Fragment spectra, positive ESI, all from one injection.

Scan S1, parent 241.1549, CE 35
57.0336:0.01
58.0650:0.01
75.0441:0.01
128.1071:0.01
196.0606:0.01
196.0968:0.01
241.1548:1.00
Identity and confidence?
Best ion formula, uncertain: C12H21N2O3+. Estimated probability 0.83. RT 76 s.
Peaks: 57.0336: C3H5O+ (C9H16N2O2 lost) | 58.0650: C3H8N+ (C9H13NO3 lost) | 75.0441: C3H7O2+ (C9H14N2O lost) | 128.1071: C7H14NO+ (C5H7NO2 lost) | 196.0968: C10H14NO3+ (C2H7N lost) | 241.1548: precursor

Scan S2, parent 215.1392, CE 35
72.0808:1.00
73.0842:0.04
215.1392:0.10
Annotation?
C10H19N2O3+; most likely C10H18N2O3 as [M+H]+. No structure assigned. Class: Carboxylic acids and derivatives. Estimated probability 0.97. RT 76 s.
Peaks: 72.0808: C4H10N+ (C6H9NO3 lost) | 215.1392: precursor
Candidates for C10H18N2O3 [M+H]+, with the chance of each: 16% CC(C(=O)N1CCCC1C(=O)O)N(C)C | 4% Valylproline, CC(C)C(N)C(=O)N1CCCC1C(=O)O | 80% something else

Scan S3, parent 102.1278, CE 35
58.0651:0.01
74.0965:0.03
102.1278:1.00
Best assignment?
C6H16N+; most likely C6H15N as [M+H]+. No structure assigned. Class: Organonitrogen compounds. Estimated probability 0.91. RT 75 s.
Peaks: 58.0651: C3H8N+ (C3H8 lost) | 74.0965: C4H12N+ (C2H4 lost) | 102.1278: precursor
Candidates for C6H15N [M+H]+, with the chance of each: 45% Triethylamine, CCN(CC)CC | 55% something else

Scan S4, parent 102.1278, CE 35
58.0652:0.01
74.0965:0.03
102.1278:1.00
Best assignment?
C6H16N+; most likely C6H15N as [M+H]+. No structure assigned. Class: Organonitrogen compounds. Estimated probability 0.91. RT 76 s.
Peaks: 58.0652: C3H8N+ (C3H8 lost) | 74.0965: C4H12N+ (C2H4 lost) | 102.1278: precursor
Candidates for C6H15N [M+H]+, with the chance of each: 45% Triethylamine, CCN(CC)CC | 55% something else

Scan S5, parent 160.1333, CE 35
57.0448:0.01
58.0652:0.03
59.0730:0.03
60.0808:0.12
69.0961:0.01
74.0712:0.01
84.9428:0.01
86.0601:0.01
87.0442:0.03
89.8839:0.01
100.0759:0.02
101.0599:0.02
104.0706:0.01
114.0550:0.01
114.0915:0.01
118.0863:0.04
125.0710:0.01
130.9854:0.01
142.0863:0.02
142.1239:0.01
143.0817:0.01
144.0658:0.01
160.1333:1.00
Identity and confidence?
The ion is C8H18NO2+. Estimated probability 1.00. RT 76 s.
Peaks: 58.0652: C3H8N+ (C5H10O2 lost) | 60.0808: C3H10N+ (C5H8O2 lost) | 86.0601: C4H8NO+ (C4H10O lost) | 87.0442: C4H7O2+ (C4H11N lost) | 100.0759: C5H10NO+ (C3H8O lost) | 101.0599: C5H9O2+ (C3H9N lost) | 104.0706: C4H10NO2+ (C4H8 lost) | 114.0915: C6H12NO+ (C2H6O lost) | 118.0863: C5H12NO2+ (C3H6 lost) | 160.1333: precursor

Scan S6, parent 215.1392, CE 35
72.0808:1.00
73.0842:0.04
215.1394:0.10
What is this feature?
C10H19N2O3+; most likely C10H18N2O3 as [M+H]+. No structure assigned. Class: Carboxylic acids and derivatives. Estimated probability 0.99. RT 75 s.
Peaks: 72.0808: C4H10N+ (C6H9NO3 lost) | 215.1394: precursor
Candidates for C10H18N2O3 [M+H]+, with the chance of each: 12% CC(C(=O)N1CCCC1C(=O)O)N(C)C | 88% something else

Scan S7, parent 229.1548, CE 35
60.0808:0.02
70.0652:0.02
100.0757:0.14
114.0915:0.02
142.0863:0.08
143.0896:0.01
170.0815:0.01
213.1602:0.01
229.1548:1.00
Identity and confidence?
The ion is C11H21N2O3+. Estimated probability 0.97. RT 76 s.
Peaks: 60.0808: C3H10N+ (C8H11NO3 lost) | 70.0652: C4H8N+ (C7H13NO3 lost) | 100.0757: C5H10NO+ (C6H11NO2 lost) | 114.0915: C6H12NO+ (C5H9NO2 lost) | 142.0863: C7H12NO2+ (C4H9NO lost) | 170.0815: C8H12NO3+ (C3H9N lost) | 229.1548: precursor
Candidates, with the chance of each: 23% Tmap, CC(C(=O)N1CCCC1C(=O)[O-])[N+](C)(C)C as [M]+ | 3% C[N+](C)(C)CCC(=O)N1CCCC1C(=O)O as [M]+ (in silico) | 74% something else

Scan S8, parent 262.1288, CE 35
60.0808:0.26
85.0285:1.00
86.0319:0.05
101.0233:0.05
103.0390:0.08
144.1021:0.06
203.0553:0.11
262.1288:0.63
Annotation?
Lipid CAR 4:1;O2 (C11H19NO6, [M+H]+), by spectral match. (acylcarnitine). RT 76 s.
Peaks: 60.0808: C3H10N+ | 85.0285: C4H5O2+ (C7H15NO4 lost) | 101.0233: C4H5O3+ (C7H15NO3 lost) | 103.0390: C4H7O3+ (C7H13NO3 lost) | 144.1021: C7H14NO2+ (C4H6O4 lost) | 203.0553: C8H11O6+ (C3H9N lost) | 262.1288: precursor

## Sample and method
Mass spectrometer: Thermo Orbitrap Exploris 480
Run type: pooled QC
Run details: chromatography: Reversed phase; ACQUITY UPLC HSS C18 (100 x 2.1mm,1.8um); sample source: Solvent Mixture; material: Urine
Dataset: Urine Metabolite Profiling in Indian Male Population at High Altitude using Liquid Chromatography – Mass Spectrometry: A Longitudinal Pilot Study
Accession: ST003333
